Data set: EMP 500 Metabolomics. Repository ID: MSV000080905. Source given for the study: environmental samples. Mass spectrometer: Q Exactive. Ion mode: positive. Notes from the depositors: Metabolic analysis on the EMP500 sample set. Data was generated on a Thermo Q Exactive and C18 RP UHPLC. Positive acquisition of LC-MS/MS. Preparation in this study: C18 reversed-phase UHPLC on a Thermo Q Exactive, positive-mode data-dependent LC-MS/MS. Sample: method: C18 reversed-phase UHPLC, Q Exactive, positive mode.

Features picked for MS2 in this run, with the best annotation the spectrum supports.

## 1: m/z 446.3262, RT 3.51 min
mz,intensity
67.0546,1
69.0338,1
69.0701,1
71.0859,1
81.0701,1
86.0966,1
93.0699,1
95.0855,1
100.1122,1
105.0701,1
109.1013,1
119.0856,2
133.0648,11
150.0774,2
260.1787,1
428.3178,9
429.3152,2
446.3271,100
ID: Ion formula probably C27H44NO4+. Confidence 0.74.
Peak assignments: m/z 446.3271 C27H44NO4+ precursor | m/z 428.3178 C27H42NO3+ (H2O lost) | m/z 260.1787 C17H24O2+• | m/z 133.0648 C9H9O+ | m/z 119.0856 C9H11+ | m/z 109.1013 C8H13+ | m/z 105.0701 C8H9+ | m/z 100.1122 C6H14N+ | m/z 95.0855 C7H11+ | m/z 93.0699 C7H9+ | m/z 86.0966 C5H12N+ | m/z 81.0701 C6H9+ | m/z 71.0859 C5H11+ | m/z 69.0701 C5H9+ | m/z 69.0338 C4H5O+ | m/z 67.0546 C5H7+

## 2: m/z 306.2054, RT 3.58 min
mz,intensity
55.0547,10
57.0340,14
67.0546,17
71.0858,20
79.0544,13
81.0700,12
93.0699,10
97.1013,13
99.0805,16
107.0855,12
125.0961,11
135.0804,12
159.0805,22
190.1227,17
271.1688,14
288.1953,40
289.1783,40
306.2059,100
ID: Ion formula C18H28NO3+; adduct and structure open. Confidence 0.97.
Peak assignments: m/z 306.2059 C18H28NO3+ precursor | m/z 289.1783 C18H25O3+ (NH3 lost) | m/z 288.1953 C18H26NO2+ (H2O lost) | m/z 271.1688 C18H23O2+ (H2O + NH3 lost) | m/z 190.1227 C12H16NO+ | m/z 159.0805 C11H11O+ | m/z 135.0804 C9H11O+ | m/z 125.0961 C8H13O+ | m/z 107.0855 C8H11+ | m/z 99.0805 C6H11O+ | m/z 97.1013 C7H13+ | m/z 93.0699 C7H9+ | m/z 81.0700 C6H9+ | m/z 79.0544 C6H7+ | m/z 71.0858 C5H11+ | m/z 67.0546 C5H7+ | m/z 57.0340 C3H5O+ | m/z 55.0547 C4H7+

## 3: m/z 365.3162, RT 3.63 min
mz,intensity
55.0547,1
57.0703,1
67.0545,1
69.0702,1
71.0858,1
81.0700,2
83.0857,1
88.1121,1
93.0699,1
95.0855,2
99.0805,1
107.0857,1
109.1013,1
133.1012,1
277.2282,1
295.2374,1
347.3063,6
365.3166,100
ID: Ion formula probably C22H41N2O2+. Another ion of the same compound would help confirm this. Confidence 0.80.
Peak assignments: m/z 365.3166 C22H41N2O2+ precursor | m/z 347.3063 C22H39N2O+ (H2O lost) | m/z 295.2374 C17H31N2O2+ (C5H10 lost) | m/z 277.2282 C17H29N2O+ (C5H12O lost) | m/z 133.1012 C10H13+ | m/z 109.1013 C8H13+ | m/z 107.0857 C8H11+ | m/z 99.0805 C6H11O+ | m/z 95.0855 C7H11+ | m/z 93.0699 C7H9+ | m/z 88.1121 C5H14N+ | m/z 83.0857 C6H11+ | m/z 81.0700 C6H9+ | m/z 71.0858 C5H11+ | m/z 69.0702 C5H9+ | m/z 67.0545 C5H7+ | m/z 57.0703 C4H9+ | m/z 55.0547 C4H7+

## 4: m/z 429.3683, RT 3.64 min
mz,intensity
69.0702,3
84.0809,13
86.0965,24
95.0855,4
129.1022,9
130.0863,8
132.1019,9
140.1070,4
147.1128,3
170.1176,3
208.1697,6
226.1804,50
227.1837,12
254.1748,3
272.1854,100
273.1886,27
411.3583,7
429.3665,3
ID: Ion formula probably C24H49N2O4+. Confidence 0.90.
Peak assignments: m/z 429.3665 C24H49N2O4+ precursor | m/z 411.3583 C24H47N2O3+ (H2O lost) | m/z 272.1854 C14H26NO4+ | m/z 226.1804 C13H24NO2+ | m/z 208.1697 C13H22NO+ | m/z 132.1019 C6H14NO2+ | m/z 130.0863 C6H12NO2+ | m/z 129.1022 C6H13N2O+ | m/z 95.0855 C7H11+ | m/z 86.0965 C5H12N+ | m/z 84.0809 C5H10N+

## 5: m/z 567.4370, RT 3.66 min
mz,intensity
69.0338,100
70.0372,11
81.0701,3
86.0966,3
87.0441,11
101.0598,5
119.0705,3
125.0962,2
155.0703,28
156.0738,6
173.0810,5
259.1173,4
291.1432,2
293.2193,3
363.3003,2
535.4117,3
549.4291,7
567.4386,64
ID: Best formula C32H58N2O6 as [M+H]+; not identified further.
Peak assignments: m/z 567.4386 C32H59N2O6+ precursor | m/z 549.4291 C32H57N2O5+ (H2O lost) | m/z 259.1173 C12H19O6+ | m/z 173.0810 C8H13O4+ | m/z 155.0703 C8H11O3+ | m/z 101.0598 C5H9O2+ | m/z 87.0441 C4H7O2+ | m/z 69.0338 C4H5O+
